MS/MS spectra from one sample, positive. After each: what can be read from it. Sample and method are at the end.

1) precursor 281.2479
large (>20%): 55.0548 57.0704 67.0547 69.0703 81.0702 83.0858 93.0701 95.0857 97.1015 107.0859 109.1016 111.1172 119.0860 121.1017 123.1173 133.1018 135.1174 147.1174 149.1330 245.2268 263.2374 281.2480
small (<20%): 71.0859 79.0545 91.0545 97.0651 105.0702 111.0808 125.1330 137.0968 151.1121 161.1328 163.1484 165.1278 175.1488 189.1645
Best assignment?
The ion is C18H33O2+. Likely class: Fatty Acyls. (p = 1.00). Retention 267 s.
Peak formulas, by exact mass: m/z 281.2480 precursor | m/z 263.2374 C18H31O+ | m/z 245.2268 C18H29+ | m/z 165.1278 C11H17O+ | m/z 163.1484 C12H19+ | m/z 151.1121 C10H15O+ | m/z 149.1330 C11H17+ | m/z 147.1174 C11H15+ | m/z 137.0968 C9H13O+ | m/z 135.1174 C10H15+ | m/z 133.1018 C10H13+ | m/z 125.1330 C9H17+ | m/z 123.1173 C9H15+ | m/z 121.1017 C9H13+ | m/z 119.0860 C9H11+ | m/z 111.1172 C8H15+ | m/z 111.0808 C7H11O+ | m/z 109.1016 C8H13+ | m/z 107.0859 C8H11+ | m/z 105.0702 C8H9+ | m/z 97.1015 C7H13+ | m/z 97.0651 C6H9O+ | m/z 95.0857 C7H11+ | m/z 93.0701 C7H9+ | m/z 91.0545 C7H7+ | m/z 83.0858 C6H11+ | m/z 81.0702 C6H9+ | m/z 79.0545 C6H7+ | m/z 71.0859 C5H11+ | m/z 69.0703 C5H9+ | m/z 67.0547 C5H7+ | m/z 57.0704 C4H9+ | m/z 55.0548 C4H7+

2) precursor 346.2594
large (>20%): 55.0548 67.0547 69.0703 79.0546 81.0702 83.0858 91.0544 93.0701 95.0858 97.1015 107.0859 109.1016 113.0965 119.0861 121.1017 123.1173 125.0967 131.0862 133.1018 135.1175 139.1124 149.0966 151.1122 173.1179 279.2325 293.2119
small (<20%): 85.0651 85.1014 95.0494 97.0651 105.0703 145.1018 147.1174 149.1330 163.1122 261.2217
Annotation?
The ion is C18H36NO5+. (p = 1.00). Retention 267 s.
Peak formulas, by exact mass: m/z 293.2119 C18H29O3+ | m/z 173.1179 C9H17O3+ | m/z 163.1122 C11H15O+ | m/z 151.1122 C10H15O+ | m/z 149.1330 C11H17+ | m/z 149.0966 C10H13O+ | m/z 147.1174 C11H15+ | m/z 145.1018 C11H13+ | m/z 139.1124 C9H15O+ | m/z 135.1175 C10H15+ | m/z 133.1018 C10H13+ | m/z 131.0862 C10H11+ | m/z 125.0967 C8H13O+ | m/z 123.1173 C9H15+ | m/z 121.1017 C9H13+ | m/z 119.0861 C9H11+ | m/z 113.0965 C7H13O+ | m/z 109.1016 C8H13+ | m/z 107.0859 C8H11+ | m/z 105.0703 C8H9+ | m/z 97.1015 C7H13+ | m/z 97.0651 C6H9O+ | m/z 95.0858 C7H11+ | m/z 95.0494 C6H7O+ | m/z 93.0701 C7H9+ | m/z 91.0544 C7H7+ | m/z 85.1014 C6H13+ | m/z 85.0651 C5H9O+ | m/z 83.0858 C6H11+ | m/z 81.0702 C6H9+ | m/z 79.0546 C6H7+ | m/z 69.0703 C5H9+ | m/z 67.0547 C5H7+ | m/z 55.0548 C4H7+

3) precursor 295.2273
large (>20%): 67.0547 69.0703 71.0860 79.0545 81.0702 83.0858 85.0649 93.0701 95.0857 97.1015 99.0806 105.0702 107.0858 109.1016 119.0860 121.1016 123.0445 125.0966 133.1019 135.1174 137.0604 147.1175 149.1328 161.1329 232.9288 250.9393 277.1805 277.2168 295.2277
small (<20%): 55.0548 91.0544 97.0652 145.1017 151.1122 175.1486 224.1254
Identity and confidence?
The ion is C18H31O3+. (p = 1.00). Retention 268 s.
Peak formulas, by exact mass: m/z 295.2277 precursor | m/z 277.2168 C18H29O2+ | m/z 175.1486 C13H19+ | m/z 161.1329 C12H17+ | m/z 151.1122 C10H15O+ | m/z 149.1328 C11H17+ | m/z 147.1175 C11H15+ | m/z 145.1017 C11H13+ | m/z 137.0604 C8H9O2+ | m/z 135.1174 C10H15+ | m/z 133.1019 C10H13+ | m/z 125.0966 C8H13O+ | m/z 123.0445 C7H7O2+ | m/z 121.1016 C9H13+ | m/z 119.0860 C9H11+ | m/z 109.1016 C8H13+ | m/z 107.0858 C8H11+ | m/z 105.0702 C8H9+ | m/z 99.0806 C6H11O+ | m/z 97.1015 C7H13+ | m/z 97.0652 C6H9O+ | m/z 95.0857 C7H11+ | m/z 93.0701 C7H9+ | m/z 91.0544 C7H7+ | m/z 85.0649 C5H9O+ | m/z 83.0858 C6H11+ | m/z 81.0702 C6H9+ | m/z 79.0545 C6H7+ | m/z 71.0860 C5H11+ | m/z 69.0703 C5H9+ | m/z 67.0547 C5H7+ | m/z 55.0548 C4H7+

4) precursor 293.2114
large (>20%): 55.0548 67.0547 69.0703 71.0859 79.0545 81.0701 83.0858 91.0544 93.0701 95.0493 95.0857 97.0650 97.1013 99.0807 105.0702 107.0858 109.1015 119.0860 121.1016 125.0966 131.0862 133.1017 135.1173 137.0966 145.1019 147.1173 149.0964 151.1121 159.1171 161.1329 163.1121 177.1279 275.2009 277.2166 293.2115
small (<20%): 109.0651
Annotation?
The ion is C18H29O3+. Likely class: Fatty Acyls. (p = 1.00). Retention 269 s.
Peak formulas, by exact mass: m/z 293.2115 precursor | m/z 275.2009 C18H27O2+ | m/z 177.1279 C12H17O+ | m/z 163.1121 C11H15O+ | m/z 161.1329 C12H17+ | m/z 159.1171 C12H15+ | m/z 151.1121 C10H15O+ | m/z 149.0964 C10H13O+ | m/z 147.1173 C11H15+ | m/z 145.1019 C11H13+ | m/z 137.0966 C9H13O+ | m/z 135.1173 C10H15+ | m/z 133.1017 C10H13+ | m/z 131.0862 C10H11+ | m/z 125.0966 C8H13O+ | m/z 121.1016 C9H13+ | m/z 119.0860 C9H11+ | m/z 109.1015 C8H13+ | m/z 109.0651 C7H9O+ | m/z 107.0858 C8H11+ | m/z 105.0702 C8H9+ | m/z 99.0807 C6H11O+ | m/z 97.1013 C7H13+ | m/z 97.0650 C6H9O+ | m/z 95.0857 C7H11+ | m/z 95.0493 C6H7O+ | m/z 93.0701 C7H9+ | m/z 91.0544 C7H7+ | m/z 83.0858 C6H11+ | m/z 81.0701 C6H9+ | m/z 79.0545 C6H7+ | m/z 71.0859 C5H11+ | m/z 69.0703 C5H9+ | m/z 67.0547 C5H7+ | m/z 55.0548 C4H7+

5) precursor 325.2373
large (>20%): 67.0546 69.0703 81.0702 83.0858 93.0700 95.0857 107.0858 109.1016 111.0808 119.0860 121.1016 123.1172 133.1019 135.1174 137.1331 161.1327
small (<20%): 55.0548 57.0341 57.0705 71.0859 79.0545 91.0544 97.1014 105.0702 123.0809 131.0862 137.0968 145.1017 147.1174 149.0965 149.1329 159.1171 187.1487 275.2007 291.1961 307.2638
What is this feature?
Ion formula probably C19H33O4+. Another ion of the same compound would help confirm this. (p = 0.66). Retention 269 s.
Peak formulas, by exact mass: m/z 291.1961 C18H27O3+ | m/z 275.2007 C18H27O2+ | m/z 161.1327 C12H17+ | m/z 159.1171 C12H15+ | m/z 149.1329 C11H17+ | m/z 149.0965 C10H13O+ | m/z 147.1174 C11H15+ | m/z 145.1017 C11H13+ | m/z 137.1331 C10H17+ | m/z 137.0968 C9H13O+ | m/z 135.1174 C10H15+ | m/z 133.1019 C10H13+ | m/z 131.0862 C10H11+ | m/z 123.1172 C9H15+ | m/z 123.0809 C8H11O+ | m/z 121.1016 C9H13+ | m/z 119.0860 C9H11+ | m/z 111.0808 C7H11O+ | m/z 109.1016 C8H13+ | m/z 107.0858 C8H11+ | m/z 105.0702 C8H9+ | m/z 97.1014 C7H13+ | m/z 95.0857 C7H11+ | m/z 93.0700 C7H9+ | m/z 91.0544 C7H7+ | m/z 83.0858 C6H11+ | m/z 81.0702 C6H9+ | m/z 79.0545 C6H7+ | m/z 71.0859 C5H11+ | m/z 69.0703 C5H9+ | m/z 67.0546 C5H7+ | m/z 57.0705 C4H9+ | m/z 57.0341 C3H5O+ | m/z 55.0548 C4H7+

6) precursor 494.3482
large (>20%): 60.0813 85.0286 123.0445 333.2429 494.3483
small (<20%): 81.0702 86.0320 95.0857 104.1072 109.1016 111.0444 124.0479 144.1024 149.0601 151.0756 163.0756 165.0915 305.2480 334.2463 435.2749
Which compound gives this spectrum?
acylcarnitine; CAR 21:4;O2; C28H47NO6; [M+H]+. The places of the oxygens and of any double bond are not determined. Retention 270 s.
Peak formulas, by exact mass: m/z 494.3483 precursor | m/z 435.2749 C25H39O6+ | m/z 333.2429 C21H33O3+ | m/z 165.0915 C10H13O2+ | m/z 144.1024 C7H14NO2+ | m/z 123.0445 C7H7O2+ | m/z 95.0857 C7H11+ | m/z 85.0286 C4H5O2+ | m/z 60.0813 C3H10N+

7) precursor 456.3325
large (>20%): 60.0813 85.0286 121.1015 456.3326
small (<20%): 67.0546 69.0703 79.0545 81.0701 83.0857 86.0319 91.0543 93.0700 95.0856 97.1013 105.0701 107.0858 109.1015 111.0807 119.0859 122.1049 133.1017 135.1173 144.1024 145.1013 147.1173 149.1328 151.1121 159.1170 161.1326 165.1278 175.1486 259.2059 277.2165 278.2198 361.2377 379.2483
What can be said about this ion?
Lipid: CAR 18:2;O2 (C25H45NO6, [M+H]+). Retention 271 s.
Peak formulas, by exact mass: m/z 456.3326 precursor | m/z 379.2483 C22H35O5+ | m/z 277.2165 C18H29O2+ | m/z 149.1328 C11H17+ | m/z 147.1173 C11H15+ | m/z 144.1024 C7H14NO2+ | m/z 135.1173 C10H15+ | m/z 133.1017 C10H13+ | m/z 121.1015 C9H13+ | m/z 109.1015 C8H13+ | m/z 107.0858 C8H11+ | m/z 95.0856 C7H11+ | m/z 93.0700 C7H9+ | m/z 85.0286 C4H5O2+ | m/z 83.0857 C6H11+ | m/z 81.0701 C6H9+ | m/z 79.0545 C6H7+ | m/z 69.0703 C5H9+ | m/z 67.0546 C5H7+ | m/z 60.0813 C3H10N+

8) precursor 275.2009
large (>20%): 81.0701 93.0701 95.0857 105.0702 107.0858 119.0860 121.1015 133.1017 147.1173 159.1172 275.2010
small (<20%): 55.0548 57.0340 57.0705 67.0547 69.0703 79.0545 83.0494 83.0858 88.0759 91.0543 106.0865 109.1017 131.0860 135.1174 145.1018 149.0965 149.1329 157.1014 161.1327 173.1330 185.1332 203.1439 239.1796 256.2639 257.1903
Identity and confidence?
The ion is C18H27O2+. Likely class: Fatty Acyls. (p = 1.00). Retention 272 s.
Peak formulas, by exact mass: m/z 275.2010 precursor | m/z 257.1903 C18H25O+ | m/z 239.1796 C18H23+ | m/z 203.1439 C14H19O+ | m/z 185.1332 C14H17+ | m/z 173.1330 C13H17+ | m/z 161.1327 C12H17+ | m/z 159.1172 C12H15+ | m/z 157.1014 C12H13+ | m/z 149.1329 C11H17+ | m/z 149.0965 C10H13O+ | m/z 147.1173 C11H15+ | m/z 145.1018 C11H13+ | m/z 135.1174 C10H15+ | m/z 133.1017 C10H13+ | m/z 131.0860 C10H11+ | m/z 121.1015 C9H13+ | m/z 119.0860 C9H11+ | m/z 109.1017 C8H13+ | m/z 107.0858 C8H11+ | m/z 105.0702 C8H9+ | m/z 95.0857 C7H11+ | m/z 93.0701 C7H9+ | m/z 91.0543 C7H7+ | m/z 83.0858 C6H11+ | m/z 83.0494 C5H7O+ | m/z 81.0701 C6H9+ | m/z 79.0545 C6H7+ | m/z 69.0703 C5H9+ | m/z 67.0547 C5H7+ | m/z 57.0705 C4H9+ | m/z 57.0340 C3H5O+ | m/z 55.0548 C4H7+

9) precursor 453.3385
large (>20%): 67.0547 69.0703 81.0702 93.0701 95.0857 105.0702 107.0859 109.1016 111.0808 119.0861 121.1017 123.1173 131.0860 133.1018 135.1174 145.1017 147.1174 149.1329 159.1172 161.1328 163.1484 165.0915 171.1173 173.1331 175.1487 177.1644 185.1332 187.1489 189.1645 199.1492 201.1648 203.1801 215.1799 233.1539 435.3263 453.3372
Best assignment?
The ion is C30H45O3+. (p = 1.00). Retention 274 s.
Peak formulas, by exact mass: m/z 453.3372 precursor | m/z 435.3263 C30H43O2+ | m/z 233.1539 C15H21O2+ | m/z 215.1799 C16H23+ | m/z 203.1801 C15H23+ | m/z 201.1648 C15H21+ | m/z 199.1492 C15H19+ | m/z 189.1645 C14H21+ | m/z 187.1489 C14H19+ | m/z 185.1332 C14H17+ | m/z 177.1644 C13H21+ | m/z 175.1487 C13H19+ | m/z 173.1331 C13H17+ | m/z 171.1173 C13H15+ | m/z 165.0915 C10H13O2+ | m/z 163.1484 C12H19+ | m/z 161.1328 C12H17+ | m/z 159.1172 C12H15+ | m/z 149.1329 C11H17+ | m/z 147.1174 C11H15+ | m/z 145.1017 C11H13+ | m/z 135.1174 C10H15+ | m/z 133.1018 C10H13+ | m/z 131.0860 C10H11+ | m/z 123.1173 C9H15+ | m/z 121.1017 C9H13+ | m/z 119.0861 C9H11+ | m/z 111.0808 C7H11O+ | m/z 109.1016 C8H13+ | m/z 107.0859 C8H11+ | m/z 105.0702 C8H9+ | m/z 95.0857 C7H11+ | m/z 93.0701 C7H9+ | m/z 81.0702 C6H9+ | m/z 69.0703 C5H9+ | m/z 67.0547 C5H7+

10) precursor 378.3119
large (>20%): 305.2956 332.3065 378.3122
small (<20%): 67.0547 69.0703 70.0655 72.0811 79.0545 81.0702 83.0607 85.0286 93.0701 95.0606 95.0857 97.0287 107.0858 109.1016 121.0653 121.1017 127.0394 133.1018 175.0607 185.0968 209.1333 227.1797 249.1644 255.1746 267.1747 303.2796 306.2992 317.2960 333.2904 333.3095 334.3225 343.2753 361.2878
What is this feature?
C22H40N3O2+; most likely C22H39N3O2 as [M+H]+. No structure assigned. (p = 0.81). Retention 275 s.
Peak formulas, by exact mass: m/z 378.3122 precursor | m/z 343.2753 C22H35N2O+ | m/z 334.3225 C21H40N3+ | m/z 333.2904 C21H37N2O+ | m/z 332.3065 C21H38N3+ | m/z 317.2960 C21H37N2+ | m/z 305.2956 C20H37N2+ | m/z 303.2796 C20H35N2+ | m/z 185.0968 C13H13O+ | m/z 133.1018 C10H13+ | m/z 121.1017 C9H13+ | m/z 121.0653 C8H9O+ | m/z 109.1016 C8H13+ | m/z 107.0858 C8H11+ | m/z 97.0287 C5H5O2+ | m/z 95.0857 C7H11+ | m/z 95.0606 C5H7N2+ | m/z 93.0701 C7H9+ | m/z 85.0286 C4H5O2+ | m/z 83.0607 C4H7N2+ | m/z 81.0702 C6H9+ | m/z 79.0545 C6H7+ | m/z 72.0811 C4H10N+ | m/z 70.0655 C4H8N+ | m/z 69.0703 C5H9+ | m/z 67.0547 C5H7+

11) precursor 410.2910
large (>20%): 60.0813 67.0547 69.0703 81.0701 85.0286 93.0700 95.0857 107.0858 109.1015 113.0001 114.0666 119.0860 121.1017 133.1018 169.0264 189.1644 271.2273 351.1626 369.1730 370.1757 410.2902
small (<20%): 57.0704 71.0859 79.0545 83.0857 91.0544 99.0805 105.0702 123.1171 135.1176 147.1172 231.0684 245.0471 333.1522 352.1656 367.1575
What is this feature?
Lipid: CAR 16:3;O (C23H39NO5, [M+H]+). The places of the oxygens and of any double bond are not determined. Retention 275 s.
Peak formulas, by exact mass: m/z 410.2902 precursor | m/z 271.2273 C16H31O3+ | m/z 189.1644 C14H21+ | m/z 147.1172 C11H15+ | m/z 135.1176 C10H15+ | m/z 133.1018 C10H13+ | m/z 123.1171 C9H15+ | m/z 121.1017 C9H13+ | m/z 119.0860 C9H11+ | m/z 109.1015 C8H13+ | m/z 107.0858 C8H11+ | m/z 105.0702 C8H9+ | m/z 99.0805 C6H11O+ | m/z 95.0857 C7H11+ | m/z 93.0700 C7H9+ | m/z 91.0544 C7H7+ | m/z 85.0286 C4H5O2+ | m/z 83.0857 C6H11+ | m/z 81.0701 C6H9+ | m/z 79.0545 C6H7+ | m/z 71.0859 C5H11+ | m/z 69.0703 C5H9+ | m/z 67.0547 C5H7+ | m/z 60.0813 C3H10N+ | m/z 57.0704 C4H9+

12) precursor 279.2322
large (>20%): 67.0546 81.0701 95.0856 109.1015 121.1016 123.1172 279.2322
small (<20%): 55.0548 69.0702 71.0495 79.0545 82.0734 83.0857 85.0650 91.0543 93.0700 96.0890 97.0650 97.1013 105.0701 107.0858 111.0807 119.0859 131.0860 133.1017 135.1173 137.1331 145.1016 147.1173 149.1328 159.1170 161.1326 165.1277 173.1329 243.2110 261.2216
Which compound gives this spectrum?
The ion is C18H31O2+. Likely class: Fatty Acyls. Possibly formed in the source. (p = 1.00). Retention 276 s.
Peak formulas, by exact mass: m/z 279.2322 precursor | m/z 261.2216 C18H29O+ | m/z 243.2110 C18H27+ | m/z 165.1277 C11H17O+ | m/z 161.1326 C12H17+ | m/z 149.1328 C11H17+ | m/z 147.1173 C11H15+ | m/z 145.1016 C11H13+ | m/z 137.1331 C10H17+ | m/z 135.1173 C10H15+ | m/z 133.1017 C10H13+ | m/z 131.0860 C10H11+ | m/z 123.1172 C9H15+ | m/z 121.1016 C9H13+ | m/z 119.0859 C9H11+ | m/z 111.0807 C7H11O+ | m/z 109.1015 C8H13+ | m/z 107.0858 C8H11+ | m/z 105.0701 C8H9+ | m/z 97.1013 C7H13+ | m/z 97.0650 C6H9O+ | m/z 95.0856 C7H11+ | m/z 93.0700 C7H9+ | m/z 91.0543 C7H7+ | m/z 85.0650 C5H9O+ | m/z 83.0857 C6H11+ | m/z 81.0701 C6H9+ | m/z 79.0545 C6H7+ | m/z 71.0495 C4H7O+ | m/z 69.0702 C5H9+ | m/z 67.0546 C5H7+ | m/z 55.0548 C4H7+

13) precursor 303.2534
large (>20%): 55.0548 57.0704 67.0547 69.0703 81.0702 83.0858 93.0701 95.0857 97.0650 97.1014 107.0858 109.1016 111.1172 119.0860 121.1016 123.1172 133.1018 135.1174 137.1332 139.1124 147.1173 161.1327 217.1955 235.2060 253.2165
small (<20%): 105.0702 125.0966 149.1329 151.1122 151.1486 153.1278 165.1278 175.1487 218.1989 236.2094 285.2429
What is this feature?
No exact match. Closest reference: Nephrosteranic acid, CCCCCCCCCCCC1OC(=O)C(C)C1C(=O)O ([M+H]+ 299.2217), shifted by +4.0313 (+H4). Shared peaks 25, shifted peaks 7. Formula C17H34O4, [M+H]+. Treat the relationship as a lead only. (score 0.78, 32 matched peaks). Retention 276 s.
Peak formulas, by exact mass: m/z 285.2429 C17H33O3+ | m/z 235.2060 C16H27O+ | m/z 217.1955 C16H25+ | m/z 161.1327 C12H17+ | m/z 151.1486 C11H19+ | m/z 151.1122 C10H15O+ | m/z 149.1329 C11H17+ | m/z 147.1173 C11H15+ | m/z 137.1332 C10H17+ | m/z 135.1174 C10H15+ | m/z 133.1018 C10H13+ | m/z 123.1172 C9H15+ | m/z 121.1016 C9H13+ | m/z 119.0860 C9H11+ | m/z 111.1172 C8H15+ | m/z 109.1016 C8H13+ | m/z 107.0858 C8H11+ | m/z 105.0702 C8H9+ | m/z 97.1014 C7H13+ | m/z 97.0650 C6H9O+ | m/z 95.0857 C7H11+ | m/z 93.0701 C7H9+ | m/z 83.0858 C6H11+ | m/z 81.0702 C6H9+ | m/z 69.0703 C5H9+ | m/z 67.0547 C5H7+ | m/z 57.0704 C4H9+ | m/z 55.0548 C4H7+

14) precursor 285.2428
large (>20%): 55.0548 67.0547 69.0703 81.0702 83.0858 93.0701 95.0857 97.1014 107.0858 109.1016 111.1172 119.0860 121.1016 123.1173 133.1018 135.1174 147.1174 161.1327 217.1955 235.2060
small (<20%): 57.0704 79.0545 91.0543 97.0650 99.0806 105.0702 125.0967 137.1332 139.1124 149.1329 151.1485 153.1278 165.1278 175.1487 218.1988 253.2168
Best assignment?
The ion is C17H33O3+. Likely class: Fatty Acyls. (p = 1.00). Retention 276 s.
Peak formulas, by exact mass: m/z 253.2168 C16H29O2+ | m/z 235.2060 C16H27O+ | m/z 217.1955 C16H25+ | m/z 153.1278 C10H17O+ | m/z 151.1485 C11H19+ | m/z 149.1329 C11H17+ | m/z 147.1174 C11H15+ | m/z 139.1124 C9H15O+ | m/z 137.1332 C10H17+ | m/z 135.1174 C10H15+ | m/z 133.1018 C10H13+ | m/z 125.0967 C8H13O+ | m/z 123.1173 C9H15+ | m/z 121.1016 C9H13+ | m/z 119.0860 C9H11+ | m/z 111.1172 C8H15+ | m/z 109.1016 C8H13+ | m/z 107.0858 C8H11+ | m/z 105.0702 C8H9+ | m/z 99.0806 C6H11O+ | m/z 97.1014 C7H13+ | m/z 97.0650 C6H9O+ | m/z 95.0857 C7H11+ | m/z 93.0701 C7H9+ | m/z 91.0543 C7H7+ | m/z 83.0858 C6H11+ | m/z 81.0702 C6H9+ | m/z 79.0545 C6H7+ | m/z 69.0703 C5H9+ | m/z 67.0547 C5H7+ | m/z 57.0704 C4H9+ | m/z 55.0548 C4H7+

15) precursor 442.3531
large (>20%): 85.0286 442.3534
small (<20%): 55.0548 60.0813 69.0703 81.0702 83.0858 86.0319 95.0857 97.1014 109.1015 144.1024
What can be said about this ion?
Fragments are those of a acylcarnitine. Mass fits CAR 18:1;O, C25H47NO5, as [M+H]+. Only the carbons, unsaturation and extra oxygens of the chain are known. Retention 276 s.
Peak formulas, by exact mass: m/z 442.3534 precursor | m/z 144.1024 C7H14NO2+ | m/z 97.1014 C7H13+ | m/z 95.0857 C7H11+ | m/z 85.0286 C4H5O2+ | m/z 83.0858 C6H11+ | m/z 69.0703 C5H9+ | m/z 60.0813 C3H10N+

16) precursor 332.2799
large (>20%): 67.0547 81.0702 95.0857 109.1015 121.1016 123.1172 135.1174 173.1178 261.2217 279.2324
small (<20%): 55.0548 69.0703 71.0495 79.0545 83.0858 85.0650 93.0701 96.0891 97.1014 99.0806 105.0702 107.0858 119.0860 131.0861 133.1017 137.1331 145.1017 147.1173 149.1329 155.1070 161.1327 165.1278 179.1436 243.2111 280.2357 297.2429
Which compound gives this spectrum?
C18H38NO4+; most likely C18H34O4 as [M+NH4]+. No structure assigned. (p = 0.98). Retention 277 s.
Peak formulas, by exact mass: m/z 297.2429 C18H33O3+ | m/z 279.2324 C18H31O2+ | m/z 261.2217 C18H29O+ | m/z 243.2111 C18H27+ | m/z 179.1436 C12H19O+ | m/z 173.1178 C9H17O3+ | m/z 165.1278 C11H17O+ | m/z 161.1327 C12H17+ | m/z 155.1070 C9H15O2+ | m/z 149.1329 C11H17+ | m/z 147.1173 C11H15+ | m/z 145.1017 C11H13+ | m/z 137.1331 C10H17+ | m/z 135.1174 C10H15+ | m/z 133.1017 C10H13+ | m/z 131.0861 C10H11+ | m/z 123.1172 C9H15+ | m/z 121.1016 C9H13+ | m/z 119.0860 C9H11+ | m/z 109.1015 C8H13+ | m/z 107.0858 C8H11+ | m/z 105.0702 C8H9+ | m/z 99.0806 C6H11O+ | m/z 97.1014 C7H13+ | m/z 95.0857 C7H11+ | m/z 93.0701 C7H9+ | m/z 85.0650 C5H9O+ | m/z 83.0858 C6H11+ | m/z 81.0702 C6H9+ | m/z 79.0545 C6H7+ | m/z 71.0495 C4H7O+ | m/z 69.0703 C5H9+ | m/z 67.0547 C5H7+ | m/z 55.0548 C4H7+

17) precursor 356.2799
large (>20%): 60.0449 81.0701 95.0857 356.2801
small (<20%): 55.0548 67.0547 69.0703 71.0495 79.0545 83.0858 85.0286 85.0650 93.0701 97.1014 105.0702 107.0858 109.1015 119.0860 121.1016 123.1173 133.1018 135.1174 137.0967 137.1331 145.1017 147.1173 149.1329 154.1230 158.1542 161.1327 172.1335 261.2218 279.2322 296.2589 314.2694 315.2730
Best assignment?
The ion is C20H38NO4+. (p = 1.00). Retention 277 s.
Peak formulas, by exact mass: m/z 356.2801 precursor | m/z 314.2694 C18H36NO3+ | m/z 296.2589 C18H34NO2+ | m/z 279.2322 C18H31O2+ | m/z 261.2218 C18H29O+ | m/z 172.1335 C9H18NO2+ | m/z 161.1327 C12H17+ | m/z 158.1542 C9H20NO+ | m/z 154.1230 C9H16NO+ | m/z 149.1329 C11H17+ | m/z 147.1173 C11H15+ | m/z 145.1017 C11H13+ | m/z 137.1331 C10H17+ | m/z 137.0967 C9H13O+ | m/z 135.1174 C10H15+ | m/z 133.1018 C10H13+ | m/z 123.1173 C9H15+ | m/z 121.1016 C9H13+ | m/z 119.0860 C9H11+ | m/z 109.1015 C8H13+ | m/z 107.0858 C8H11+ | m/z 105.0702 C8H9+ | m/z 97.1014 C7H13+ | m/z 95.0857 C7H11+ | m/z 93.0701 C7H9+ | m/z 85.0650 C5H9O+ | m/z 85.0286 C4H5O2+ | m/z 83.0858 C6H11+ | m/z 81.0701 C6H9+ | m/z 79.0545 C6H7+ | m/z 71.0495 C4H7O+ | m/z 69.0703 C5H9+ | m/z 67.0547 C5H7+ | m/z 60.0449 C2H6NO+ | m/z 55.0548 C4H7+

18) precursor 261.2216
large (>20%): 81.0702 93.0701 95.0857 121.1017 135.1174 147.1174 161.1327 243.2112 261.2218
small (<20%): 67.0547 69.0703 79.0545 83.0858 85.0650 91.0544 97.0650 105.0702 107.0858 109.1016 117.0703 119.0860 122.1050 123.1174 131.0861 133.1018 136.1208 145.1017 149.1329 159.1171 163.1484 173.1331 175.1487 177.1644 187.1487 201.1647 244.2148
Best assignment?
The ion is C18H29O+. (p = 1.00). Retention 277 s.
Peak formulas, by exact mass: m/z 261.2218 precursor | m/z 243.2112 C18H27+ | m/z 201.1647 C15H21+ | m/z 187.1487 C14H19+ | m/z 177.1644 C13H21+ | m/z 175.1487 C13H19+ | m/z 173.1331 C13H17+ | m/z 163.1484 C12H19+ | m/z 161.1327 C12H17+ | m/z 159.1171 C12H15+ | m/z 149.1329 C11H17+ | m/z 147.1174 C11H15+ | m/z 145.1017 C11H13+ | m/z 135.1174 C10H15+ | m/z 133.1018 C10H13+ | m/z 131.0861 C10H11+ | m/z 123.1174 C9H15+ | m/z 121.1017 C9H13+ | m/z 119.0860 C9H11+ | m/z 117.0703 C9H9+ | m/z 109.1016 C8H13+ | m/z 107.0858 C8H11+ | m/z 105.0702 C8H9+ | m/z 97.0650 C6H9O+ | m/z 95.0857 C7H11+ | m/z 93.0701 C7H9+ | m/z 91.0544 C7H7+ | m/z 85.0650 C5H9O+ | m/z 83.0858 C6H11+ | m/z 81.0702 C6H9+ | m/z 79.0545 C6H7+ | m/z 69.0703 C5H9+ | m/z 67.0547 C5H7+

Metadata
Sample origin: Mus musculus
Instrument: Q-Exactive
Study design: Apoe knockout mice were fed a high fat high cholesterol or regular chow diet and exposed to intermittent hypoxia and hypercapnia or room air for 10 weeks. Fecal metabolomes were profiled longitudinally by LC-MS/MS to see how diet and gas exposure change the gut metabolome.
Genotype: Apoe knockout
Material: feces
Data set: ApoEKO IHC mousegut
MassIVE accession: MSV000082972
